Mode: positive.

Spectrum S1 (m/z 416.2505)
70.0653|0.13 C4H8N+
86.0965|1.00 C5H12N+
87.0554|0.07 C3H7N2O+
156.0292|0.11 C6H6NO4+
173.0558|0.28 C6H9N2O4+
187.1078|0.06 C8H15N2O3+
190.0822|0.22 C6H12N3O4+
199.1805|0.48 C11H23N2O+
227.1756|0.06 C12H23N2O2+
228.1347|0.04 C10H18N3O3+
What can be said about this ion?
Ion C18H34N5O6+, likely [M+H]+ of C18H33N5O6; structure open. Likely class: Polypeptides. Estimated probability 1.00. tR 2.4 min.

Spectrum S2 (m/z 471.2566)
70.0652|0.77 C4H8N+
72.0808|0.16 C4H10N+
127.0866|0.50 C6H11N2O+
143.1178|0.22 C7H15N2O+
147.0763|0.13 C5H11N2O3+
155.0815|1.00 C7H11N2O2+
169.0970|0.28 C8H13N2O2+
226.1185|0.71 C10H16N3O3+
244.1290|0.79 C10H18N3O4+
301.1507|0.58 C12H21N4O5+
Best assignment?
Ion C20H35N6O7+, likely [M+H]+ of C20H34N6O7; structure open. Likely class: Polypeptides. Estimated probability 0.97. tR 2.4 min.

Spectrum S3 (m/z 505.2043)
84.0444|0.34 C4H6NO+
101.0710|0.55 C4H9N2O+
130.0652|0.52 C9H8N+
159.0917|1.00 C10H11N2+
170.0600|0.74 C11H8NO+
186.0873|0.77 C7H12N3O3+
187.0714|0.90 C7H11N2O4+
204.0978|0.23 C7H14N3O4+
244.0927|0.29 C9H14N3O5+
285.0869|0.51 C15H13N2O4+
Best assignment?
Ion C22H29N6O8+, likely [M+H]+ of C22H28N6O8; structure open. Likely class: Polypeptides. Estimated probability 0.99. tR 2.4 min.
Structure candidates for C22H28N6O8 [M+H]+, most likely first: NC(=O)CCC(NC(=O)C(CC(=O)O)NC(=O)C(N)Cc1c[nH]c2ccccc12)C(=O)NCC(=O)O (in silico): 22% | something else: 78%

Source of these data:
Source given for the study: Mammalia
Mass spectrometer: Q Exactive
Sample metadata: method: LC-MS/MS, Q Exactive, DDA; extract: 50% methanol; material: in vitro digested food
Study: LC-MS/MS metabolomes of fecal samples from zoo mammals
